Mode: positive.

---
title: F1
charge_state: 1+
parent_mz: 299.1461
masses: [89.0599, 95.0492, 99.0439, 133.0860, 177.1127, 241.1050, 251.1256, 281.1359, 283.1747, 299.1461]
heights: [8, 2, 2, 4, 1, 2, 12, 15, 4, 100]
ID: Ion C13H24NaO6+, likely [M+Na]+ of C13H24O6; structure open. Retention 1.6 min.
Peaks: 299.1461 C13H24NaO6+ precursor | 281.1359 C13H22NaO5+ | 251.1256 C12H20NaO4+ | 241.1050 C10H18NaO5+ | 177.1127 C8H17O4+ | 99.0439 C5H7O2+ | 95.0492 C6H7O+ | 89.0599 C4H9O2+

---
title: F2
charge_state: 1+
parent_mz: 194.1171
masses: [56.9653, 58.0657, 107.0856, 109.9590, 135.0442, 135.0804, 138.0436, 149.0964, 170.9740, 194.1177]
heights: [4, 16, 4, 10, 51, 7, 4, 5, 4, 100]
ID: Composition C11H16NO2+; not identified further. Retention 1.5 min.
Peaks: 194.1177 C11H16NO2+ precursor | 149.0964 C10H13O+ | 135.0804 C9H11O+ | 135.0442 C8H7O2+ | 107.0856 C8H11+ | 58.0657 C3H8N+

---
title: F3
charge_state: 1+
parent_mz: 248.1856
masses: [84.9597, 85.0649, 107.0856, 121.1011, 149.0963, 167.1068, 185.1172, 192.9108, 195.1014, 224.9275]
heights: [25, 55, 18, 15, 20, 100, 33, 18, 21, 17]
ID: Ion C12H26NO4+, likely [M+NH4]+ of C12H22O4; structure open. Retention 1.3 min.
Peaks: 185.1172 C10H17O3+ | 167.1068 C10H15O2+ | 149.0963 C10H13O+ | 107.0856 C8H11+ | 85.0649 C5H9O+

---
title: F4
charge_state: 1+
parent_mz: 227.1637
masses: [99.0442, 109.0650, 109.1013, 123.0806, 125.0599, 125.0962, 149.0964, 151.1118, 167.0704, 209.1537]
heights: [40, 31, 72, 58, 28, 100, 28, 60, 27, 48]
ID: Composition C13H23O3+; not identified further. Retention 1.5 min.
Peaks: 209.1537 C13H21O2+ | 151.1118 C10H15O+ | 149.0964 C10H13O+ | 125.0599 C7H9O2+ | 109.1013 C8H13+ | 109.0650 C7H9O+ | 99.0442 C5H7O2+

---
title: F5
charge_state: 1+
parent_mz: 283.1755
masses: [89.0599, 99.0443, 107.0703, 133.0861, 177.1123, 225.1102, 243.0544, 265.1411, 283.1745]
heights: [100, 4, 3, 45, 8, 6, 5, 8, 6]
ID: Hexaethylene glycol, C12H26O7, [M+H]+, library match (level 2). SMILES OCCOCCOCCOCCOCCOCCO. Class: Organooxygen compounds. Retention 1.6 min.
Peaks: 283.1745 C12H27O7+ precursor | 177.1123 C8H17O4+ (piece *CCOCCOCCOCCO) | 89.0599 C4H9O2+ (piece *CCOCCO)

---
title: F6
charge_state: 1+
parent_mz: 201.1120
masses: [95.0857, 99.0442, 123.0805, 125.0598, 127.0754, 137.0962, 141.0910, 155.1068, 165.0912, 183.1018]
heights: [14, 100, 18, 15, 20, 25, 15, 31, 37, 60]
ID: Composition C10H17O4+; not identified further. Retention 1.6 min.
Peaks: 183.1018 C10H15O3+ | 165.0912 C10H13O2+ | 155.1068 C9H15O2+ | 141.0910 C8H13O2+ | 137.0962 C9H13O+ | 127.0754 C7H11O2+ | 125.0598 C7H9O2+ | 99.0442 C5H7O2+ | 95.0857 C7H11+

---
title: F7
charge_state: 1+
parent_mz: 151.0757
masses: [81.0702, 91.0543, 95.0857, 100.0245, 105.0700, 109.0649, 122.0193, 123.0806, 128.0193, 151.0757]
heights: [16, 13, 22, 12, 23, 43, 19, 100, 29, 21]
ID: Composition C9H11O2+; not identified further. Retention 1.6 min.
Peaks: 151.0757 C9H11O2+ precursor | 109.0649 C7H9O+ | 105.0700 C8H9+ | 95.0857 C7H11+ | 91.0543 C7H7+ | 81.0702 C6H9+

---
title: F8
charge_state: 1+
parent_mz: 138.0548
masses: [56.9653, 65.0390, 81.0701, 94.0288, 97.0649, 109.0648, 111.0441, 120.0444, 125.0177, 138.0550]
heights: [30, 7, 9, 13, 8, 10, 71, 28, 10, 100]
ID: Composition C7H8NO2+; not identified further. Retention 1.3 min.
Peaks: 138.0550 C7H8NO2+ precursor | 120.0444 C7H6NO+ | 111.0441 C6H7O2+ | 94.0288 C5H4NO+ | 65.0390 C5H5+

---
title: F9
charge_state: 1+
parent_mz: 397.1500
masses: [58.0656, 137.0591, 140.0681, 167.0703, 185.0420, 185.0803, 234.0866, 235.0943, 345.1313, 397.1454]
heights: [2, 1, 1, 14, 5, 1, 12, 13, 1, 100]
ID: Ion C17H26NaO9+, likely [M+Na]+ of C17H26O9; structure open. Class: Organooxygen compounds. Retention 1.7 min.
Chance of each structure for C17H26O9 [M+Na]+: Dihydrosyringin, COc1cc(CCCO)cc(OC)c1OC1OC(CO)C(O)C(O)C1O: 0.23 | none of these: 0.77
Peaks: 397.1454 C17H26NaO9+ precursor | 235.0943 C11H16NaO4+ | 234.0866 C11H15NaO4+• | 185.0803 C9H13O4+ | 185.0420 C6H10NaO5+ | 167.0703 C9H11O3+ | 137.0591 C8H9O2+

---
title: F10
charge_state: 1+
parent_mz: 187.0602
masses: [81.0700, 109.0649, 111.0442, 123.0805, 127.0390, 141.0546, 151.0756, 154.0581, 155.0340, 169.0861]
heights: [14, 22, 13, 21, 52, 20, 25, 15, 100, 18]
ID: Ion C8H11O5+, likely [M+H]+ of C8H10O5; structure open. Retention 1.6 min.
Chance of each structure for C8H10O5 [M+H]+: methyl 2-(3-methoxy-5-oxo-2H-furan-2-yl)acetate, COC(=O)CC1OC(=O)C=C1OC: 0.14 | methyl 4-methoxy-2-methyl-5-oxo-2H-furan-3-carboxylate, COC(=O)C1=C(OC)C(=O)OC1C: 0.03 | none of these: 0.83
Peaks: 155.0340 C7H7O4+ | 141.0546 C7H9O3+ | 127.0390 C6H7O3+ | 111.0442 C6H7O2+ | 109.0649 C7H9O+ | 81.0700 C6H9+

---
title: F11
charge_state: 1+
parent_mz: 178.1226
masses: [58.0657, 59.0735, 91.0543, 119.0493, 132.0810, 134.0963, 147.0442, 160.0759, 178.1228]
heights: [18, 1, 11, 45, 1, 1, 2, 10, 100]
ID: Composition C11H16NO+; not identified further. Retention 1.7 min.
Chance of each structure for C11H16NO [M]+: (3-formylphenyl)methyl-trimethylazanium, C[N+](C)(C)Cc1cccc(C=O)c1: 0.30 | (2-formylphenyl)methyl-trimethylazanium, C[N+](C)(C)Cc1ccccc1C=O: 0.27 | trimethyl(phenacyl)azanium, C[N+](C)(C)CC(=O)c1ccccc1: 0.16 | (4-formylphenyl)methyl-trimethylazanium, C[N+](C)(C)Cc1ccc(C=O)cc1: 0.04 | none of these: 0.23
Peaks: 178.1228 C11H16NO+ precursor | 119.0493 C8H7O+ | 91.0543 C7H7+ | 58.0657 C3H8N+

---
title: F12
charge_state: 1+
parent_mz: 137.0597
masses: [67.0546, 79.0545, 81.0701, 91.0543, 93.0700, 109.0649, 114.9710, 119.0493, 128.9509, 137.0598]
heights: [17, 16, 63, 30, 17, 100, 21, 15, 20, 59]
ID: Composition C8H9O2+; not identified further. Retention 1.4 min.
Peaks: 137.0598 C8H9O2+ precursor | 119.0493 C8H7O+ | 109.0649 C7H9O+ | 93.0700 C7H9+ | 91.0543 C7H7+ | 81.0701 C6H9+ | 79.0545 C6H7+ | 67.0546 C5H7+

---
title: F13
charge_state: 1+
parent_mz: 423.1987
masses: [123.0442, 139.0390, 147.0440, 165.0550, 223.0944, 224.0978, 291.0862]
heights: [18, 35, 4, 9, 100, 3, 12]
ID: Composition C20H32NaO8+; not identified further. Retention 1.5 min.
Peaks: 291.0862 C13H16NaO6+ | 223.0944 C10H16NaO4+ | 165.0550 C9H9O3+ | 147.0440 C9H7O2+ | 139.0390 C7H7O3+ | 123.0442 C7H7O2+

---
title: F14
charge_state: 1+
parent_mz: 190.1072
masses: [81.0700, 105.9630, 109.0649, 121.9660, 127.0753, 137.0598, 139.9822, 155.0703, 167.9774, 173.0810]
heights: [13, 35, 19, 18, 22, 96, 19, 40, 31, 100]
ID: Ion C8H16NO4+, likely [M+NH4]+ of C8H12O4; structure open. Retention 1.2 min.
Peaks: 173.0810 C8H13O4+ | 155.0703 C8H11O3+ | 137.0598 C8H9O2+ | 127.0753 C7H11O2+ | 109.0649 C7H9O+ | 81.0700 C6H9+

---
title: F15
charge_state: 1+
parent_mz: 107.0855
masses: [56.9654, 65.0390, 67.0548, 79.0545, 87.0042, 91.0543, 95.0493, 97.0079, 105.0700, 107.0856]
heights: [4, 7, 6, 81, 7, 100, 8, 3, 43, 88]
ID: Composition C8H11+; not identified further. Retention 1.0 min.
Chance of each structure for C8H12O [M+H-H2O]+: 2,5-dimethylcyclohexa-2,4-dien-1-ol, CC1=CC=C(C)C(O)C1: 0.07 | 1,5-dimethylcyclohexa-2,4-dien-1-ol, CC1=CC=CC(C)(O)C1: 0.06 | 1,4-dimethylcyclohexa-2,4-dien-1-ol, CC1=CCC(C)(O)C=C1: 0.05 | none of these: 0.82
Peaks: 107.0856 C8H11+ precursor | 91.0543 C7H7+ | 79.0545 C6H7+ | 67.0548 C5H7+ | 65.0390 C5H5+

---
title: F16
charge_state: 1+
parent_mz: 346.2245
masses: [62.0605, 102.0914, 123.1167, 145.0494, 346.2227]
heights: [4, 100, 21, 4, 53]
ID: Ion C17H32NO6+, likely [M+H]+ of C17H31NO6; structure open. Retention 1.3 min.
Chance of each structure for C17H31NO6 [M+H]+: CC1(C)CC(OC(=O)CCC(=O)OCCO)CC(C)(C)N1CCO (in silico): 0.16 | CC1(C)CC(OCCOC(=O)CCC(=O)O)CC(C)(C)N1CCO (in silico): 0.05 | none of these: 0.79
Peaks: 346.2227 C17H32NO6+ precursor | 145.0494 C6H9O4+ | 123.1167 C9H15+ | 102.0914 C5H12NO+

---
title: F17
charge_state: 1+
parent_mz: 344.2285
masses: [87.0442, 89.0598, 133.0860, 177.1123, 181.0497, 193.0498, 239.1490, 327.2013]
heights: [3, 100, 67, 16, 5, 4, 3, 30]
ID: [M+NH4]+ of C14H30O8: heptaethylene glycol, OCCOCCOCCOCCOCCOCCOCCO. Class: Organooxygen compounds. Retention 1.7 min.
Chance of each structure for C14H30O8 [M+NH4]+: heptaethylene glycol, OCCOCCOCCOCCOCCOCCOCCO: 0.96 | none of these: 0.04
Peaks: 327.2013 C14H31O8+ | 177.1123 C8H17O4+ (piece *CCOCCOCCOCCO) | 89.0598 C4H9O2+ (piece *CCOCCO)

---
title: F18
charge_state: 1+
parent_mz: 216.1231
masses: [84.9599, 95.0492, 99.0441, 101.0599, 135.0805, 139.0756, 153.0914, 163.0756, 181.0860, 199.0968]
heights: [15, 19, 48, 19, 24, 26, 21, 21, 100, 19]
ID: Composition C10H18NO4+; not identified further. Retention 1.1 min.
Peaks: 199.0968 C10H15O4+ | 181.0860 C10H13O3+ | 163.0756 C10H11O2+ | 153.0914 C9H13O2+ | 139.0756 C8H11O2+ | 135.0805 C9H11O+ | 101.0599 C5H9O2+ | 99.0441 C5H7O2+ | 95.0492 C6H7O+

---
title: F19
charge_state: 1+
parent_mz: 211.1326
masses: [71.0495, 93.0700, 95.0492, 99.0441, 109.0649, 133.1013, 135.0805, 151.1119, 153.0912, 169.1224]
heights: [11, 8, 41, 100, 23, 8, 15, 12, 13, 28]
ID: Composition C12H19O3+; not identified further. Retention 1.7 min.
Peaks: 169.1224 C10H17O2+ | 153.0912 C9H13O2+ | 151.1119 C10H15O+ | 135.0805 C9H11O+ | 109.0649 C7H9O+ | 99.0441 C5H7O2+ | 95.0492 C6H7O+ | 93.0700 C7H9+ | 71.0495 C4H7O+

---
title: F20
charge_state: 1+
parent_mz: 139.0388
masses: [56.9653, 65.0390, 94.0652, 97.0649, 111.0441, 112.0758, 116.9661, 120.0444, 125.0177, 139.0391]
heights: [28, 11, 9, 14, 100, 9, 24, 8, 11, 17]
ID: Ion C7H7O3+, likely [M+H]+ of C7H6O3; structure open. Retention 1.3 min.
Chance of each structure for C7H6O3 [M+H]+: 3,4-Dihydroxybenzaldehyde, O=Cc1ccc(O)c(O)c1: 0.18 | 3,5-Dihydroxybenzaldehyde, O=Cc1cc(O)cc(O)c1: 0.07 | 2,3-Dihydroxybenzaldehyde, O=Cc1cccc(O)c1O: 0.05 | 2,5-Dihydroxybenzaldehyde, O=Cc1cc(O)ccc1O: 0.03 | none of these: 0.67
Peaks: 139.0391 C7H7O3+ precursor | 111.0441 C6H7O2+ | 65.0390 C5H5+

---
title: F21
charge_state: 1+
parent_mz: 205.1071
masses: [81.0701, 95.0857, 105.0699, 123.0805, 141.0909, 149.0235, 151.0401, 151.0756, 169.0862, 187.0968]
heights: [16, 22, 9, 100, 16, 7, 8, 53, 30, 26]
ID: Ion C9H17O5+, likely [M+H]+ of C9H16O5; structure open. Retention 1.6 min.
Peaks: 187.0968 C9H15O4+ | 169.0862 C9H13O3+ | 151.0756 C9H11O2+ | 141.0909 C8H13O2+ | 105.0699 C8H9+ | 95.0857 C7H11+ | 81.0701 C6H9+

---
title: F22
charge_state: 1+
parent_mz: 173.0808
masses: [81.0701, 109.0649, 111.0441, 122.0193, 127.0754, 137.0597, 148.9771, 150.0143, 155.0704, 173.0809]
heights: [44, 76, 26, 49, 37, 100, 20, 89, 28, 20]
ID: Composition C8H13O4+; not identified further. Retention 1.2 min.
Peaks: 173.0809 C8H13O4+ precursor | 155.0704 C8H11O3+ | 137.0597 C8H9O2+ | 127.0754 C7H11O2+ | 111.0441 C6H7O2+ | 109.0649 C7H9O+ | 81.0701 C6H9+

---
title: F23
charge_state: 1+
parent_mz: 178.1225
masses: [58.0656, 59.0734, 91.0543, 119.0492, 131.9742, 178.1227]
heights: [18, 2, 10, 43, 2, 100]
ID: Composition C11H16NO+; not identified further. Class: Benzene and substituted derivatives. Retention 1.3 min.
Chance of each structure for C11H16NO [M]+: (3-formylphenyl)methyl-trimethylazanium, C[N+](C)(C)Cc1cccc(C=O)c1: 0.31 | (2-formylphenyl)methyl-trimethylazanium, C[N+](C)(C)Cc1ccccc1C=O: 0.27 | trimethyl(phenacyl)azanium, C[N+](C)(C)CC(=O)c1ccccc1: 0.16 | (4-formylphenyl)methyl-trimethylazanium, C[N+](C)(C)Cc1ccc(C=O)cc1: 0.04 | none of these: 0.22
Peaks: 178.1227 C11H16NO+ precursor | 119.0492 C8H7O+ | 91.0543 C7H7+ | 58.0656 C3H8N+

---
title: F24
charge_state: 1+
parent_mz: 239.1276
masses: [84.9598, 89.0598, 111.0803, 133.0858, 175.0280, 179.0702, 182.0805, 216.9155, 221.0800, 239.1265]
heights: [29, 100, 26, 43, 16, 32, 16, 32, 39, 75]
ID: Composition C13H19O4+; not identified further. Retention 1.2 min.
Peaks: 239.1265 C13H19O4+ precursor | 179.0702 C10H11O3+ | 111.0803 C7H11O+ | 89.0598 C4H9O2+

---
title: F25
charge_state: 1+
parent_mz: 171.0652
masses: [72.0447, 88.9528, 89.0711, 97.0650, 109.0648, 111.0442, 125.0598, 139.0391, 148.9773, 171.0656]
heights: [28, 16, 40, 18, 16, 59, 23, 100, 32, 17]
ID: Ion C8H11O4+, likely [M+H]+ of C8H10O4; structure open. Retention 1.0 min.
Peaks: 171.0656 C8H11O4+ precursor | 139.0391 C7H7O3+ | 125.0598 C7H9O2+ | 111.0442 C6H7O2+ | 109.0648 C7H9O+ | 97.0650 C6H9O+

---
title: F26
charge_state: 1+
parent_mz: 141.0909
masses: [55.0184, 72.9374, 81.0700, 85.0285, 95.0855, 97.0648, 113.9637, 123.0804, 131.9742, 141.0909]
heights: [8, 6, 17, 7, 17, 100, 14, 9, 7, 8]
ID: Composition C8H13O2+; not identified further. Retention 1.3 min.
Chance of each structure for C8H12O2 [M+H]+: ethenyl hex-2-enoate, C=COC(=O)C=CCCC: 0.23 | 6-ethenoxyhex-1-en-3-one, C=COCCCC(=O)C=C: 0.07 | CCCC=CC(=O)CC=O (in silico): 0.05 | 5-oxooct-6-enal, CC=CC(=O)CCCC=O: 0.04 | ethenyl 4-methylpent-2-enoate, C=COC(=O)C=CC(C)C: 0.04 | none of these: 0.57
Peaks: 141.0909 C8H13O2+ precursor | 97.0648 C6H9O+ | 95.0855 C7H11+ | 85.0285 C4H5O2+ | 81.0700 C6H9+ | 55.0184 C3H3O+

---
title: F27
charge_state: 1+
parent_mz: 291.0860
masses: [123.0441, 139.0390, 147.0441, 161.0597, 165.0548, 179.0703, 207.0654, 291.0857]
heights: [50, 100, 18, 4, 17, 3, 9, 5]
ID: C15H14O6, seen as [M+H]+. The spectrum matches epicatechin, Oc1cc(O)c2c(c1)OC(c1ccc(O)c(O)c1)C(O)C2 (MSI level 2). Ambiguous: 3`,4,4`,5,7-Pentahydroxyflavan (Oc1cc(O)c2c(c1)OC(c1ccc(O)c(O)c1)CC2O) fits too. Compound class: Phenylpropanoids and polyketides > Flavonoids. Retention 1.7 min.
Peaks: 291.0857 C15H15O6+ precursor | 207.0654 C11H11O4+ | 179.0703 C10H11O3+ | 165.0548 C9H9O3+ | 161.0597 C10H9O2+ | 147.0441 C9H7O2+ | 139.0390 C7H7O3+ | 123.0441 C7H7O2+

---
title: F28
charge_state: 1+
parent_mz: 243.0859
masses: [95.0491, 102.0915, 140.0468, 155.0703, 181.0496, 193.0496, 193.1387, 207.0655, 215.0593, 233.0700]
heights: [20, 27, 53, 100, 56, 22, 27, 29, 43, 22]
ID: Ion C11H15O6+, likely [M+H]+ of C11H14O6; structure open. Class: Organooxygen compounds. Retention 1.2 min.
Chance of each structure for C11H14O6 [M+H]+: 2,3-dihydroxy-1-(4-hydroxy-3,5-dimethoxyphenyl)propan-1-one, COc1cc(C(=O)C(O)CO)cc(OC)c1O: 0.48 | methyl 2-hydroxy-2-(4-hydroxy-3,5-dimethoxyphenyl)acetate, COC(=O)C(O)c1cc(OC)c(O)c(OC)c1: 0.04 | none of these: 0.48
Peaks: 207.0655 C11H11O4+ | 193.0496 C10H9O4+ | 181.0496 C9H9O4+ | 155.0703 C8H11O3+ | 140.0468 C7H8O3+• | 95.0491 C6H7O+

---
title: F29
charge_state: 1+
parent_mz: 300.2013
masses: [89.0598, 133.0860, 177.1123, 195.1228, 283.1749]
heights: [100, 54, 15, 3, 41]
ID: [M+NH4]+ of C12H26O7: Hexaethylene glycol, OCCOCCOCCOCCOCCOCCO. Class: Organooxygen compounds. Retention 1.5 min.
Chance of each structure for C12H26O7 [M+NH4]+: Hexaethylene glycol, OCCOCCOCCOCCOCCOCCO: 0.95 | none of these: 0.05
Peaks: 283.1749 C12H27O7+ | 89.0598 C4H9O2+ (piece *CCOCCO)

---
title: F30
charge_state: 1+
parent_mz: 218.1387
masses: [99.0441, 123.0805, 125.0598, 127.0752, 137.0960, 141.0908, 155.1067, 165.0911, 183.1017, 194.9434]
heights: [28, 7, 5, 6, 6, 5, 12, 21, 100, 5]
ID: Ion C10H20NO4+, likely [M+NH4]+ of C10H16O4; structure open. Retention 1.3 min.
Chance of each structure for C10H16O4 [M+NH4]+: 6,9-dioxo-decanoic acid, CC(=O)CCC(=O)CCCCC(=O)O: 0.18 | none of these: 0.82
Peaks: 183.1017 C10H15O3+ | 165.0911 C10H13O2+ | 155.1067 C9H15O2+ | 141.0908 C8H13O2+ | 137.0960 C9H13O+ | 127.0752 C7H11O2+ | 125.0598 C7H9O2+ | 99.0441 C5H7O2+

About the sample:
Organism or sample type: Homo sapiens
MS platform: Q Exactive
Run details: material: nasal cavity; method: C18 positive ESI, Q Exactive; clinical group: healthy; extract: ethanol-water (9:1)
Title: Amerindians UrbanizationGradient
